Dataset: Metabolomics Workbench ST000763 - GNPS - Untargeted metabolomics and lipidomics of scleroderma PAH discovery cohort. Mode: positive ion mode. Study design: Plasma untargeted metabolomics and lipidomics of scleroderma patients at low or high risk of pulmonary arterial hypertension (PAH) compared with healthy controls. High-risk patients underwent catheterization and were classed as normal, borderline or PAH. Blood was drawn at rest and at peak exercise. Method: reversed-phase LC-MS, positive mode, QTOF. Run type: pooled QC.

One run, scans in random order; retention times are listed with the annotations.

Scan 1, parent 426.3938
100.1121 <100.0> <C6H14N+>;
426.3950 <6.8> <precursor>;
83.0883 <4.7>;
327.1790 <4.5>;
288.9256 <2.8>
Scan 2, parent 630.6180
630.6173 <100.0> <precursor>;
264.2695 <41.9> <C18H34N+>;
612.6077 <10.3> <C42H78NO+ (H2O lost)>;
282.2799 <6.9> <C18H36NO+>;
252.2687 <4.1> <C17H34N+>;
600.6058 <2.2> <C41H78NO+ (CH2O lost)>
Scan 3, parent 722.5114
722.5128 <100.0> <precursor>;
359.2576 <32.0> <C23H35O3+>;
364.2619 <19.7>;
581.4913 <11.9> <C39H65O3+>;
482.2659 <2.7> <C25H41NO6P+>;
266.2869 <1.8>;
184.0736 <1.8> <C5H15NO4P+>;
279.2667 <1.6> <C19H35O+>;
361.2768 <1.3>;
131.0852 <1.0>;
438.2956 <1.0>;
145.1030 <1.0>;
173.1326 <0.9>;
159.1167 <0.9>;
328.2608 <0.9>;
704.5117 <0.8>;
362.2468 <0.8>;
704.4901 <0.7>;
201.1632 <0.7>;
284.2974 <0.7>
Scan 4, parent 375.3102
357.3001 <100.0> <C21H41O4+ (H2O lost)>;
315.2297 <6.0>;
101.0597 <5.6> <C5H9O2+>;
95.0837 <5.4>
Scan 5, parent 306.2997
289.2750 <100.0> <C17H37O3+ (NH3 lost)>;
107.0706 <93.1> <C4H11O3+>;
89.0593 <36.1>;
306.3033 <32.3> <precursor>;
222.1207 <9.9>;
205.0953 <9.6>;
113.0613 <7.1>;
88.1111 <7.0>;
100.1123 <5.7>;
88.1209 <5.4>;
264.1502 <4.7>;
222.1596 <4.3>;
219.1772 <2.8>;
154.1020 <2.4>
Scan 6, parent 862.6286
862.6293 <100.0> <precursor>;
184.0723 <16.2> <C5H15NO4P+>;
763.6035 <13.6>;
762.6012 <6.8>;
818.5545 <1.0>;
803.5489 <0.6>;
859.8564 <0.6>;
802.5748 <0.5>
Scan 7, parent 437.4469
100.1129 <100.0> <C6H14N+>;
437.4481 <69.6> <precursor>;
83.0865 <10.7> <C6H11+>;
377.2928 <7.9>;
392.2863 <4.0>;
149.0227 <2.7>;
55.0580 <2.6>;
420.1655 <2.2>
Scan 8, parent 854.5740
577.5179 <100.0> <C37H69O4+>;
837.5463 <11.6> <C43H82O13P+ (NH3 lost)>;
184.0729 <9.2>;
794.4979 <4.5>;
795.4837 <2.4>
Scan 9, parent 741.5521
741.5529 <100.0> <precursor>;
682.4772 <20.6> <C36H70NNaO7P+ (C3H9N lost)>;
558.4849 <16.7>;
730.5383 <7.2>;
739.1921 <1.7>;
184.0803 <1.5>;
185.0771 <1.5>;
184.0672 <1.2>;
693.4412 <0.8>;
569.4442 <0.7>;
88.0765 <0.6>;
146.9928 <0.6>
Scan 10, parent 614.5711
579.5349 <100.0> <C37H71O4+ (H2O + NH3 lost)>;
313.2743 <16.0> <C19H37O3+>;
341.3039 <15.2> <C21H41O3+>;
614.5690 <12.5> <precursor>;
327.2883 <6.1> <C20H39O3+>;
100.1129 <5.3>;
597.5479 <3.3>
Scan 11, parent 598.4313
405.3720 <100.0> <C27H49O2+>;
598.4364 <32.6> <precursor>;
545.4838 <21.0>;
581.4287 <8.1>;
318.1808 <8.0>;
545.3816 <7.9> <C33H53O6+ (2 H2O + NH3 lost)>;
527.4879 <7.8>;
581.5111 <5.4>;
545.4689 <5.3>;
220.1779 <5.0>;
545.3635 <3.9>;
581.4090 <2.7>;
581.4856 <2.7>;
447.3758 <2.4>
Scan 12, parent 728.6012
710.5913 <100.0> <C42H80NO7+ (H2O lost)>;
587.5304 <53.0>;
548.5409 <39.9> <C36H70NO2+>;
264.2689 <35.3> <C18H34N+>;
338.2766 <27.7>;
339.2803 <22.9>;
337.2745 <19.3> <C21H37O3+>;
530.5272 <15.8> <C36H68NO+>;
392.2802 <13.8> <C23H38NO4+>;
391.2817 <13.2> <C24H39O4+>;
390.2790 <13.1> <C27H36NO+>;
586.5268 <7.6>;
236.2352 <7.0>;
585.5159 <6.2>;
566.5607 <5.2>;
532.5379 <4.3>;
282.2816 <2.4>;
518.5378 <2.2>;
465.3049 <2.2>
Scan 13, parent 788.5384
788.5409 <100.0> <precursor>;
603.5364 <48.5> <C39H71O4+>;
647.5052 <7.7>;
550.3336 <5.6>;
184.0768 <5.1>;
647.4755 <2.9>;
478.3265 <2.1> <C24H49NO6P+>;
476.3056 <2.1>;
690.4316 <1.5>;
476.3333 <1.2>;
184.0929 <1.0>;
713.4147 <1.0>
Scan 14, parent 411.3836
411.3834 <100.0> <precursor>;
109.1011 <61.9> <C8H13+>;
393.3721 <24.5> <C26H49O2+ (H2O lost)>;
127.1121 <9.1> <C8H15O+>;
267.2644 <6.4>;
67.0558 <6.0>;
81.0671 <3.6>;
57.0729 <3.0>;
150.0258 <2.5>;
351.2448 <2.3>;
123.1123 <1.8>
Scan 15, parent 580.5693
562.5588 <100.0> <C37H72NO2+ (H2O lost)>;
264.2685 <36.5> <C18H34N+>;
250.2529 <19.4> <C17H32N+>;
563.4689 <6.8>;
544.5405 <6.7>;
282.2801 <6.4> <C18H36NO+>;
292.3094 <3.3>;
236.2270 <2.9>;
532.5397 <2.2>
Scan 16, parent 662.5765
662.5727 <100.0> <precursor>;
341.3053 <72.1> <C21H41O3+>;
627.5390 <56.6>;
645.5416 <49.7> <C41H73O5+ (NH3 lost)>;
644.6329 <16.0>;
369.3588 <12.9>;
361.2689 <9.6>;
203.1801 <9.0> <C15H23+>;
269.2254 <6.9> <C20H29+>;
337.2628 <5.4>;
287.2291 <4.9>;
365.2958 <4.8>;
171.1200 <3.3>;
109.1037 <2.6>;
88.1111 <1.6>
Scan 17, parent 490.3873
490.3893 <100.0> <precursor>;
100.1130 <65.8> <C6H14N+>;
83.0886 <8.7>;
149.0236 <3.1> <C8H5O3+>;
55.0569 <2.8>
Scan 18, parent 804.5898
804.5852 <100.0> <precursor>;
385.2722 <26.7>;
420.3257 <18.0>;
663.5646 <10.6>;
184.0725 <3.8> <C5H15NO4P+>;
786.5637 <2.6>;
508.2891 <1.5>;
335.3354 <1.4>;
621.5029 <1.0>;
322.3436 <0.9>;
494.3713 <0.9>;
794.6434 <0.9>;
787.6655 <0.8>;
119.0828 <0.7>;
317.3228 <0.5>
Scan 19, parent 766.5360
625.5191 <100.0> <C41H69O4+>;
184.0729 <68.1> <C5H15NO4P+>;
760.5931 <12.4>;
581.5386 <7.8>;
707.5180 <4.7>;
707.4976 <3.9>;
526.3282 <3.0>;
764.1289 <2.9>;
125.0008 <2.8>;
577.5352 <2.6>

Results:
1 (426.3938): The ion is C26H52NO3+. tR 3.7 min.
Chance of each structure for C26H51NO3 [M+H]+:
2-[2-(diethylamino)ethoxy]ethyl 13-cyclopentyltridecanoate, CCN(CC)CCOCCOC(=O)CCCCCCCCCCCCC1CCCC1 11%
not listed 89%
2 (630.6180): The ion is C42H80NO2+. Class: Sphingolipids. tR 8.4 min.
3 (722.5114): The ion is C41H73NO7P+. Class: Glycerophospholipids. tR 6.3 min.
4 (375.3102): Likely formula C21H42O5 ([M+H]+, ion C21H43O5+). tR 2.5 min.
Chance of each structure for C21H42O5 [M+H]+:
[3-hydroxy-2,2-bis(hydroxymethyl)propyl] hexadecanoate, CCCCCCCCCCCCCCCC(=O)OCC(CO)(CO)CO 20%
not listed 80%
5 (306.2997): Likely formula C17H36O3 ([M+NH4]+, ion C17H40NO3+). tR 2.3 min.
Chance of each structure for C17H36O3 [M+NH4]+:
2-(2-tridecoxyethoxy)ethanol, CCCCCCCCCCCCCOCCOCCO 44%
2-[2-(11-methyldodecoxy)ethoxy]ethanol, CC(C)CCCCCCCCCCOCCOCCO 3%
not listed 53%
6 (862.6286): Fragments are those of a phosphatidylcholine. Mass fits PC 42:6, C50H88NO8P, as [M+H]+. Sum composition; the individual chains are not resolved. tR 7.1 min.
7 (437.4469): Likely formula C28H56N2O ([M+H]+, ion C28H57N2O+). tR 4.5 min.
8 (854.5740): Lipid: PI 34:1 (C43H81O13P, [M+NH4]+). Sum composition; the individual chains are not resolved. tR 5.7 min.
9 (741.5521): Likely formula C39H79N2O7P ([M+Na]+, ion C39H79N2NaO7P+). tR 5.6 min.
10 (614.5711): The ion is C37H76NO5+. tR 8.4 min.
11 (598.4313): Likely formula C33H56O8 ([M+NH4]+, ion C33H60NO8+). tR 3.9 min.
Chance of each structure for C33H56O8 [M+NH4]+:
CCCCCCCCCCCCCCCCCCCCCc1cc(O)cc(OC2OC(C(=O)O)C(O)C(O)C2O)c1 (in silico) 21%
not listed 79%
12 (728.6012): Fragments are those of a hexosylceramide. Mass fits HexCer 18:1;O2/18:0, C42H81NO8, as [M+H]+. Double-bond positions are not determined. tR 6.7 min.
13 (788.5384): The ion is C42H79NO10P+. tR 6.0 min.
14 (411.3836): The ion is C26H51O3+. tR 4.5 min.
15 (580.5693): Fragments are those of a ceramide. Mass fits Cer 37:1;O2, C37H73NO3, as [M+H]+. Only the total of carbons and double bonds is known. tR 7.7 min.
16 (662.5765): Ion formula probably C41H76NO5+. tR 8.1 min.
17 (490.3873): The ion is C30H52NO4+. tR 7.6 min.
18 (804.5898): The ion is C47H83NO7P+. tR 7.7 min.
19 (766.5360): The ion is C43H77NO8P+. Class: Glycerophospholipids. tR 6.6 min.
